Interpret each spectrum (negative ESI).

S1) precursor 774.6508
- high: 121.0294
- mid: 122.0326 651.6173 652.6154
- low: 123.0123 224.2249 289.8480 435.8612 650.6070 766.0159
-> Not annotated. Retention 18.3 min. CE 30.

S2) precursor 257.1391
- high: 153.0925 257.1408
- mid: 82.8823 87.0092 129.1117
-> Ion formula C13H21O5-; adduct and structure open. Retention 18.2 min. CE 30.
Peaks: 87.0092: C3H3O3-; 153.0925: C9H13O2-; 257.1408: precursor

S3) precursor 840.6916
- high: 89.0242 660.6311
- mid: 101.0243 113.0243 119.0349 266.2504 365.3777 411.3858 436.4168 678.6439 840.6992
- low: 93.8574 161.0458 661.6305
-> Likely formula C49H95NO9 ([M-H]-, ion C49H94NO9-). Retention 18.2 min. CE 30.
Peaks: 89.0242: C3H5O3-; 101.0243: C4H5O3-; 113.0243: C5H5O3-; 119.0349: C4H7O4-; 161.0458: C6H9O5-; 411.3858: C29H49N-•; 436.4168: C28H54NO2-; 660.6311: C43H82NO3-; 661.6305: C47H81O-; 840.6992: precursor

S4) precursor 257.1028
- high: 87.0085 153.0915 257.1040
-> Ion formula C12H17O6-; adduct and structure open. Retention 18.3 min. CE 30.
Peaks: 87.0085: C3H3O3-; 153.0915: C9H13O2-; 257.1040: precursor

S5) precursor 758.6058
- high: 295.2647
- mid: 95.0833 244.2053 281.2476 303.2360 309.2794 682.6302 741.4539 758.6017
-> Ion formula C43H85NO7P-; adduct and structure open. Likely class: Glycerophospholipids. Retention 18.2 min. CE 30.
Peaks: 281.2476: C18H33O2-; 295.2647: C19H35O2-; 309.2794: C20H37O2-; 758.6017: precursor

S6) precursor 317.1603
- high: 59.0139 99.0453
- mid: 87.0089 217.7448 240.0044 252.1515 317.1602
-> Ion formula C15H25O7-; adduct and structure open. Retention 18.3 min. CE 30.
Peaks: 59.0139: C2H3O2-; 87.0089: C3H3O3-; 99.0453: C5H7O2-; 317.1602: precursor

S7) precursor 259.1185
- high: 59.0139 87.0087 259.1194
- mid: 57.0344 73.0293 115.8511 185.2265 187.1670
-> Ion formula C12H19O6-; adduct and structure open. Retention 18.3 min. CE 30.
Peaks: 57.0344: C3H5O-; 59.0139: C2H3O2-; 73.0293: C3H5O2-; 87.0087: C3H3O3-; 259.1194: precursor

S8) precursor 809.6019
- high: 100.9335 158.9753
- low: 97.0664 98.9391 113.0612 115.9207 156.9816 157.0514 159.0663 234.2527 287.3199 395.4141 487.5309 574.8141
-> Unassigned. Retention 18.3 min. CE 30.

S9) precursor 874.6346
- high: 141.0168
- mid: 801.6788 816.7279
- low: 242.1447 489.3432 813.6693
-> Not annotated. Retention 18.3 min. CE 30.

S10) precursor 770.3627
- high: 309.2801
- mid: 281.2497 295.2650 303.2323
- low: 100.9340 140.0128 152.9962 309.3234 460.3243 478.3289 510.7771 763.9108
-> No annotation. Retention 18.2 min. CE 30.

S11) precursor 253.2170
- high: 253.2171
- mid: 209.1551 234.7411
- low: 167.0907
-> Ion formula C16H29O2-; adduct and structure open. May be an in-source fragment. Retention 18.2 min. CE 30.
Peaks: 209.1551: C13H21O2-; 253.2171: precursor

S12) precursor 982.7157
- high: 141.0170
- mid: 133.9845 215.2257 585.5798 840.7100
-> Unassigned. Retention 18.2 min. CE 30.

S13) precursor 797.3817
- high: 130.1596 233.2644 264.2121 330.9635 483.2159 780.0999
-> No annotation. Retention 18.2 min. CE 30.

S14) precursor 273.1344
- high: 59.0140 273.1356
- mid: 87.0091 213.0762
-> Ion formula C13H21O6-; adduct and structure open. Retention 18.3 min. CE 30.
Peaks: 59.0140: C2H3O2-; 87.0091: C3H3O3-; 213.0762: C10H13O5-; 273.1356: precursor

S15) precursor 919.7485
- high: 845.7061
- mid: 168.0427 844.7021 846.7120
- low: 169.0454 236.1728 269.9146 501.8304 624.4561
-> Unassigned. Retention 18.3 min. CE 30.

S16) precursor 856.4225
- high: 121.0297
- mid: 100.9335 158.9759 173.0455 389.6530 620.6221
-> Not annotated. Retention 18.3 min. CE 30.

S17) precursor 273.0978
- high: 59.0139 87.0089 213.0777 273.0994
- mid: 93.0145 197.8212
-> Ion formula C12H17O7-; adduct and structure open. Retention 18.2 min. CE 30.
Peaks: 59.0139: C2H3O2-; 87.0089: C3H3O3-; 213.0777: C10H13O5-; 273.0994: precursor

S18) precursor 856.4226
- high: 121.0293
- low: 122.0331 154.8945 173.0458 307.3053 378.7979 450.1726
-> Not annotated. Retention 18.2 min. CE 30.

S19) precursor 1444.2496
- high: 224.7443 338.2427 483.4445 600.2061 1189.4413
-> Not annotated. Retention 18.3 min. CE 30.

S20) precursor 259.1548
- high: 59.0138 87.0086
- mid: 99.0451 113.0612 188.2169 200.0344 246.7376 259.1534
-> Ion formula C13H23O5-; adduct and structure open. Retention 18.2 min. CE 30.
Peaks: 59.0138: C2H3O2-; 87.0086: C3H3O3-; 99.0451: C5H7O2-; 113.0612: C6H9O2-; 259.1534: precursor

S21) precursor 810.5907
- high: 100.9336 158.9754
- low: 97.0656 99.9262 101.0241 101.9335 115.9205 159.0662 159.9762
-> No confident match or formula. Retention 18.3 min. CE 30.

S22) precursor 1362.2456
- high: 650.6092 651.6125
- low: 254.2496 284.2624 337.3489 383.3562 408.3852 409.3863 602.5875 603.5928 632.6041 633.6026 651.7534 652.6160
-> No confident match or formula. Retention 18.3 min. CE 30.

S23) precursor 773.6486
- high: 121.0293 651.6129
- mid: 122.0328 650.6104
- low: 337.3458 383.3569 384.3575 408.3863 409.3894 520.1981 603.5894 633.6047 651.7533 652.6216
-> No annotation. Retention 18.3 min. CE 30.

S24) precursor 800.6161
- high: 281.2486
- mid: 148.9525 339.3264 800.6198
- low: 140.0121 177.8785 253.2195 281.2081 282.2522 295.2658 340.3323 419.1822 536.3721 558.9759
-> Fragments are those of a phosphatidylethanolamine. Mass fits PE 18:1_22:0, C45H88NO8P, as [M-H]-. Retention 18.3 min. CE 30.
Peaks: 148.9525: C2NO5P-•; 281.2486: C18H33O2-; 339.3264: C22H43O2-; 536.3721: C27H55NO7P-; 800.6198: precursor

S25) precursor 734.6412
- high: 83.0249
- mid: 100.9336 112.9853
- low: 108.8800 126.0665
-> Not annotated. Retention 18.3 min. CE 30.

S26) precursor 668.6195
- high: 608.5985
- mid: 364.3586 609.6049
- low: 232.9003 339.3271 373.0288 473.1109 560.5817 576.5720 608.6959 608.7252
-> [M+CH3COO]- of Cer 39:0;O2, C39H79NO3. Retention 18.3 min. CE 30.
Peaks: 339.3271: C22H43O2-; 364.3586: C24H46NO-; 576.5720: C38H74NO2-; 608.5985: C39H78NO3-

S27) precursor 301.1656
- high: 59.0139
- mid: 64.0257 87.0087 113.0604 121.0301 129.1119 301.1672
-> Ion formula C15H25O6-; adduct and structure open. Retention 18.2 min. CE 30.
Peaks: 59.0139: C2H3O2-; 87.0087: C3H3O3-; 113.0604: C6H9O2-; 121.0301: C7H5O2-; 301.1672: precursor

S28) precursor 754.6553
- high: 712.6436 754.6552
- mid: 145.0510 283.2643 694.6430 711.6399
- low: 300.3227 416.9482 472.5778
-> No annotation. Retention 18.2 min. CE 30.

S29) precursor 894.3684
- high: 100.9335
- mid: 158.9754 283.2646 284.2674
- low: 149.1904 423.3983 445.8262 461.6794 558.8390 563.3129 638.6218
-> Unassigned. Retention 18.2 min. CE 30.

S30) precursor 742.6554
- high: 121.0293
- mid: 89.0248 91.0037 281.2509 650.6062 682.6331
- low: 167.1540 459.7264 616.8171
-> [M+CH3COO]- of Cer 42:0;O4, C42H85NO5. Retention 18.3 min. CE 30.
Peaks: 89.0248: C3H5O3-; 91.0037: C2H3O4-; 121.0293: C7H5O2-

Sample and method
MS platform: Thermo Orbitrap ID-X Tribrid
Study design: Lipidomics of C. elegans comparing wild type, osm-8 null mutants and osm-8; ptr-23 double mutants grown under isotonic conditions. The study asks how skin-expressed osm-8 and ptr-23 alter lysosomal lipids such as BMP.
Run type: pooled QC
Method: negative mode lipidomics, C18
Run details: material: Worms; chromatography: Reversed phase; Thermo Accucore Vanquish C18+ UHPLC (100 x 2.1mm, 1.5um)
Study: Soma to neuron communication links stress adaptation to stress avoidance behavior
